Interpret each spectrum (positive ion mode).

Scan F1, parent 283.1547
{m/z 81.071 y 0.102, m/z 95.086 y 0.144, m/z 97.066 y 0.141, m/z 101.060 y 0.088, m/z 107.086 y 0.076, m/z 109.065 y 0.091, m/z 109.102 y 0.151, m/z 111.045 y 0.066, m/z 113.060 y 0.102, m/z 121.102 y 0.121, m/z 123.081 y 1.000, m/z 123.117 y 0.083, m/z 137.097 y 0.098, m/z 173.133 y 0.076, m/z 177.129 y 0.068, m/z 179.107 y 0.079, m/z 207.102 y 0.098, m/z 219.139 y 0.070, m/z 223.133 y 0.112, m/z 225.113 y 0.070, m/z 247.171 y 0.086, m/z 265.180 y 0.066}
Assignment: Composition C15H23O5+; not identified further. Eluted at 863 s.

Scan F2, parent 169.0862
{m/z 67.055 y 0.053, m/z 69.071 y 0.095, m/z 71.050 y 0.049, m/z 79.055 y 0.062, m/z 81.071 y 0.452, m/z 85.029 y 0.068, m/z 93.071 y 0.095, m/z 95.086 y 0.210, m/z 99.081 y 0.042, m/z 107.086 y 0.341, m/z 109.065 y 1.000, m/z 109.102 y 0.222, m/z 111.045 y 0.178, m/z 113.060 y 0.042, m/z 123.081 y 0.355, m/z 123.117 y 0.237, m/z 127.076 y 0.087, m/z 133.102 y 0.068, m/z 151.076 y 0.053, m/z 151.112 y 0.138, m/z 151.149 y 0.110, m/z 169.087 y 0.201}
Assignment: Composition C9H13O3+; not identified further. Eluted at 863 s.

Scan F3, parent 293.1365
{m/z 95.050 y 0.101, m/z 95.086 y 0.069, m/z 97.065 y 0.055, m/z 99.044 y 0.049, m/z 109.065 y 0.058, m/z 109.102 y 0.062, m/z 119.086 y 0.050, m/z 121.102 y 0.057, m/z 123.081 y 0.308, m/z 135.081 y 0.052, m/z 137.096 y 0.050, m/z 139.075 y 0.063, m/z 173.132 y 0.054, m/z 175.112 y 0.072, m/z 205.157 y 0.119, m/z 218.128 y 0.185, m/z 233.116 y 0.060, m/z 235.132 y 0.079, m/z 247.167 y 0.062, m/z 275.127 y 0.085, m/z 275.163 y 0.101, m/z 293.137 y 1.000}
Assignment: Ion C14H22NaO5+, likely [M+Na]+ of C14H22O5; structure open. Eluted at 865 s.

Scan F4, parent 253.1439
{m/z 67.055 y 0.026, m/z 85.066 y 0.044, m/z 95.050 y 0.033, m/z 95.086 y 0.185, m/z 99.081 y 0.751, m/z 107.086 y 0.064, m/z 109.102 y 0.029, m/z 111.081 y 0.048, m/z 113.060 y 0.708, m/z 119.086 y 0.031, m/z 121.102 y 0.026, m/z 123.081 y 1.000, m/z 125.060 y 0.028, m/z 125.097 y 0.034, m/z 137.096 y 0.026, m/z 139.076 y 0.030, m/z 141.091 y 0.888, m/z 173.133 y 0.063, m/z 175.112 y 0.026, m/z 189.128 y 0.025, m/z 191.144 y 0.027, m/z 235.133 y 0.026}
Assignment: Composition C14H21O4+; not identified further. Eluted at 865 s.

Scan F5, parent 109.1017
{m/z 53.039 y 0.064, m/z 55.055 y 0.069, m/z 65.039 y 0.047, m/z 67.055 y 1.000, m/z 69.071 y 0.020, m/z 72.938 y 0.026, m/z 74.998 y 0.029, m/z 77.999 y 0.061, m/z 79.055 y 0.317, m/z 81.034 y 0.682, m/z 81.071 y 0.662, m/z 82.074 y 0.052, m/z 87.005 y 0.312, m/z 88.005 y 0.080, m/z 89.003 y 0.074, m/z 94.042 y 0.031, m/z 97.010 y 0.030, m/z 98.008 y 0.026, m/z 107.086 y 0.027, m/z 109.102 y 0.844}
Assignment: Composition C8H13+; not identified further. Eluted at 865 s.

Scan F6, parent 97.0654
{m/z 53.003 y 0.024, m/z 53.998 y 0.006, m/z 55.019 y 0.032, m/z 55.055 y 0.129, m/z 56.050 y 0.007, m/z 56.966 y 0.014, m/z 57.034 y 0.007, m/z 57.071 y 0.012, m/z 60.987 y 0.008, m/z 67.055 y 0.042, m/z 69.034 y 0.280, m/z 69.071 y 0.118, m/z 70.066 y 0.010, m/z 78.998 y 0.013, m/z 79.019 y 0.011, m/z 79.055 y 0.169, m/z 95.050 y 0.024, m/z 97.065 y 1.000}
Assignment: Composition C6H9O+; not identified further. Eluted at 867 s.

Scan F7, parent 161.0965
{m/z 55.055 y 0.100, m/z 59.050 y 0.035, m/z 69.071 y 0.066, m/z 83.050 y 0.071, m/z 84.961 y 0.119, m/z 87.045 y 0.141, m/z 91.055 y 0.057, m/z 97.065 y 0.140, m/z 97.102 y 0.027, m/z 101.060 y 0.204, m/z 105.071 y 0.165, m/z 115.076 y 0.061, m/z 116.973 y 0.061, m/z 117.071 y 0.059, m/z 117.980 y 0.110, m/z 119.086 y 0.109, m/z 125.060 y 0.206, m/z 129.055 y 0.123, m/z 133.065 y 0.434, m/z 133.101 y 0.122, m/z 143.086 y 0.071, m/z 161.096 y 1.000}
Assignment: Composition C11H13O+; not identified further. Eluted at 864 s.
Candidates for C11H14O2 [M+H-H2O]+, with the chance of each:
- 3-(4-ethylphenyl)propanoic Acid, CCc1ccc(CCC(=O)O)cc1, p=0.11
- Ethyl 3-phenylpropionate, CCOC(=O)CCc1ccccc1, p=0.04
- other, p=0.85

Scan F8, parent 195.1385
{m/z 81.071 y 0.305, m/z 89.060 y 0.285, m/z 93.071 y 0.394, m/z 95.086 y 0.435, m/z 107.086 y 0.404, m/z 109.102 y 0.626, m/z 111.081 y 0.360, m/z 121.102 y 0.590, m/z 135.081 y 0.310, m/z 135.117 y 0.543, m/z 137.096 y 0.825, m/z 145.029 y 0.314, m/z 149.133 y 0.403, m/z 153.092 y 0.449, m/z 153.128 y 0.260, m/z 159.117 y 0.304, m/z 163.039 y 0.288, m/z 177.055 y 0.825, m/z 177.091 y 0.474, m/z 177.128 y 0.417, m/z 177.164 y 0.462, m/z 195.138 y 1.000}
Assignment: Composition C12H19O2+; not identified further. Eluted at 862 s.

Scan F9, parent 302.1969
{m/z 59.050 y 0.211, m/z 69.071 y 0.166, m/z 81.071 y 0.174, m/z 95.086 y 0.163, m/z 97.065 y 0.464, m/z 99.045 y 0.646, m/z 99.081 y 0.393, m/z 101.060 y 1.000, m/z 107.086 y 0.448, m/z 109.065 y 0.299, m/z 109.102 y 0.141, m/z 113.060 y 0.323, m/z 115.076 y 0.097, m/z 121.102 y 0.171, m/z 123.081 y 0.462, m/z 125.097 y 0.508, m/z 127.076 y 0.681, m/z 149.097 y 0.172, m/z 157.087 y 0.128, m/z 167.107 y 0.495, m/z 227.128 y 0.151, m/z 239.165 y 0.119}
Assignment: Composition C15H28NO5+; not identified further. Eluted at 864 s.

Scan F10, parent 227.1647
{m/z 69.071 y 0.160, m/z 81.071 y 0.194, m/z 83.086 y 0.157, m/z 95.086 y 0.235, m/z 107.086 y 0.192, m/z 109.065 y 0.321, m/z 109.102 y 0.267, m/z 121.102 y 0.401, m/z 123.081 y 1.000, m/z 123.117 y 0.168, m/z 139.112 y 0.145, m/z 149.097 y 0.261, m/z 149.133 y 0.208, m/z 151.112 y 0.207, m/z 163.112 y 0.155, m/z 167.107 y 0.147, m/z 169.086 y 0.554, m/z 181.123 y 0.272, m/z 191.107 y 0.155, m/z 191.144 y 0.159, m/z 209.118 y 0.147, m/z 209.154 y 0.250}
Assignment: Ion C13H23O3+, likely [M+H]+ of C13H22O3; structure open. Eluted at 865 s.

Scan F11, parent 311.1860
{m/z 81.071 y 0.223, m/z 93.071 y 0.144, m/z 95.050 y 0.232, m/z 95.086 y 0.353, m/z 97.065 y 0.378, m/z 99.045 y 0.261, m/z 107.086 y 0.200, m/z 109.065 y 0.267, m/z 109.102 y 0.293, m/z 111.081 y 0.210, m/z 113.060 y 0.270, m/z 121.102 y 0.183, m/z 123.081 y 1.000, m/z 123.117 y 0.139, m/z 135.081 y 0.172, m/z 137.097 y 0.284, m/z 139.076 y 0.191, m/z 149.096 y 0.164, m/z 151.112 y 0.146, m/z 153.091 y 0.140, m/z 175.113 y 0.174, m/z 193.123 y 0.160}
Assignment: Composition C17H27O5+; not identified further. Eluted at 864 s.

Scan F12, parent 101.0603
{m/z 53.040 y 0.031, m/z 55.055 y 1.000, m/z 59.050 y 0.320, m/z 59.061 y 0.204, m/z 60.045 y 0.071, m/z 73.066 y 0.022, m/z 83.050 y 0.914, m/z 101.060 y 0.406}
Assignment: Composition C5H9O2+; not identified further. Likely class: Lactones. Co-elutes with F9, which gives this ion as a fragment: possibly formed in the source. Eluted at 867 s.

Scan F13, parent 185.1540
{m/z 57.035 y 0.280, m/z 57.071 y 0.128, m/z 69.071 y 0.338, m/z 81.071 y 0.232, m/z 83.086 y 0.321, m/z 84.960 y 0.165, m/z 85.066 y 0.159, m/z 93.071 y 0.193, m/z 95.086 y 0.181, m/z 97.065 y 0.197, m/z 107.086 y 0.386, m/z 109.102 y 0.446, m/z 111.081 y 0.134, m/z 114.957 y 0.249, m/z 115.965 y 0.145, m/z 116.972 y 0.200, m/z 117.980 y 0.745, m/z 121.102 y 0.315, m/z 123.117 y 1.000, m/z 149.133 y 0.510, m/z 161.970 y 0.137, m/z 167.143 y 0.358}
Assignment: Ion C11H21O2+, likely [M+H]+ of C11H20O2; structure open. Eluted at 865 s.

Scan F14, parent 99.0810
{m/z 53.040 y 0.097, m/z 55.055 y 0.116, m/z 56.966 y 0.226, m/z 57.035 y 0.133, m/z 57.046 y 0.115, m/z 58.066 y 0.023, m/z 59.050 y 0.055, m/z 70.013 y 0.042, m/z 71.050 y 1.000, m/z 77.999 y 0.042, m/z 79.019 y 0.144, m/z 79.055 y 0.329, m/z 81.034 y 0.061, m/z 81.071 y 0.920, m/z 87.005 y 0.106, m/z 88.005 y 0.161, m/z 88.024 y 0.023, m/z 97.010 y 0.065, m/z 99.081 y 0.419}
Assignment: Composition C6H11O+; not identified further. Eluted at 867 s.

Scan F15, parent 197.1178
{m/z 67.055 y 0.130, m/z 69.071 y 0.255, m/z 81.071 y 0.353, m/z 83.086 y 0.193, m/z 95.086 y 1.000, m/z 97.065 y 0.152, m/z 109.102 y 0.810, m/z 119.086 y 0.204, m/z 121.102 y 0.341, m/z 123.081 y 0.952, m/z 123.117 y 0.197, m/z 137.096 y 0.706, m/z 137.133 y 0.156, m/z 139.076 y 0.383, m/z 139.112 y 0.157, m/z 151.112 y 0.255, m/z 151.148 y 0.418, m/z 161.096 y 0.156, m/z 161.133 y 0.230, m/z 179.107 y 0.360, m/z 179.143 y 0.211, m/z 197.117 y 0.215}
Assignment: Composition C11H17O3+; not identified further. Eluted at 862 s.

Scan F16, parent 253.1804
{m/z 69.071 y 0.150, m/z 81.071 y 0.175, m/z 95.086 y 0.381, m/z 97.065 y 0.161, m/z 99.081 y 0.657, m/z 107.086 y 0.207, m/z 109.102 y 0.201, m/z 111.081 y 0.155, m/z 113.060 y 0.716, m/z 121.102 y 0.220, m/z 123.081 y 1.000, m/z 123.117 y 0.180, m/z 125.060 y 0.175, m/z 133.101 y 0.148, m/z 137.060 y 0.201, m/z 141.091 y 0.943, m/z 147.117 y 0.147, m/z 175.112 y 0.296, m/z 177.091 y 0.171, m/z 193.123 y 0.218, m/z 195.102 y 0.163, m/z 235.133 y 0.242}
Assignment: Composition C15H25O3+; not identified further. Eluted at 862 s.

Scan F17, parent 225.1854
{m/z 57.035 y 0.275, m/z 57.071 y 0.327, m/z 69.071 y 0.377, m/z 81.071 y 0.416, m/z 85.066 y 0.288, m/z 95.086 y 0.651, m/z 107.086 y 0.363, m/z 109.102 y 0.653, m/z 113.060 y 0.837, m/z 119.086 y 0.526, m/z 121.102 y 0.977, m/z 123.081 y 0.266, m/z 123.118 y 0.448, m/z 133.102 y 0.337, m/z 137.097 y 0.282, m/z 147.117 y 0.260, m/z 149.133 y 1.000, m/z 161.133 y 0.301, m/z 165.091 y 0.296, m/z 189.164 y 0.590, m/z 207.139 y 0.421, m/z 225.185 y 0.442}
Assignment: Composition C14H25O2+; not identified further. Eluted at 862 s.

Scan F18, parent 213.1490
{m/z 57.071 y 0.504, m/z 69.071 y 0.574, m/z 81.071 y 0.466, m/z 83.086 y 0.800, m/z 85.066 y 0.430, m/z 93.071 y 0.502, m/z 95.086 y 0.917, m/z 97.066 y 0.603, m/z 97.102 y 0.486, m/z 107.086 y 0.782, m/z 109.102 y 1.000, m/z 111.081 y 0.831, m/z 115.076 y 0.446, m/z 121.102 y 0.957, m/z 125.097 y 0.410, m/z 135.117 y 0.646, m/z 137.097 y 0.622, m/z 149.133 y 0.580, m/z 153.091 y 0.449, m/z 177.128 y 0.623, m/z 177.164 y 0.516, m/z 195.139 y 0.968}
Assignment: Composition C12H21O3+; not identified further. Eluted at 866 s.

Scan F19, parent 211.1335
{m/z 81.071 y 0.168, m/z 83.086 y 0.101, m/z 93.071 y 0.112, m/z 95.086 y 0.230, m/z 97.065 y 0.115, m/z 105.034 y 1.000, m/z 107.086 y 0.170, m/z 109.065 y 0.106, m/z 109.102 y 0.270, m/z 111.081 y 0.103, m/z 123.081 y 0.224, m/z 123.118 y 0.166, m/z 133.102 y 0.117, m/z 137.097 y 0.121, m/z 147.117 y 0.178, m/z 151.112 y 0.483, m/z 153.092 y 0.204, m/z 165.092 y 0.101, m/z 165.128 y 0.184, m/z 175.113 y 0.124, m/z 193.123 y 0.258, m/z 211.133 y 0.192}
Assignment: Ion C12H19O3+, likely [M+H]+ of C12H18O3; structure open. Eluted at 866 s.

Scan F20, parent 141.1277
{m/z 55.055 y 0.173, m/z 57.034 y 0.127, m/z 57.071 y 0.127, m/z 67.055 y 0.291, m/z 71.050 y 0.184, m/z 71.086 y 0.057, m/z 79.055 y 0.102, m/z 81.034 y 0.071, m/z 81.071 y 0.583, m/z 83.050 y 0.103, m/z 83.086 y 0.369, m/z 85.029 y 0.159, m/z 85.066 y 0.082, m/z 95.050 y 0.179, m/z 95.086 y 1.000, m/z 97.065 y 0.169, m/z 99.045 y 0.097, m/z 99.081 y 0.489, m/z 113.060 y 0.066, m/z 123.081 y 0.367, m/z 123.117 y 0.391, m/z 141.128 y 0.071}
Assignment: Ion C9H17O+, likely [M+H]+ of C9H16O; structure open. Eluted at 863 s.

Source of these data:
Source given for the study: C57BL/6
Mass spectrometer: Q-Exactive
Study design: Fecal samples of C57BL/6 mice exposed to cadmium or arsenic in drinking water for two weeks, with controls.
Method: nanoLC Q-Exactive positive DDA
Project: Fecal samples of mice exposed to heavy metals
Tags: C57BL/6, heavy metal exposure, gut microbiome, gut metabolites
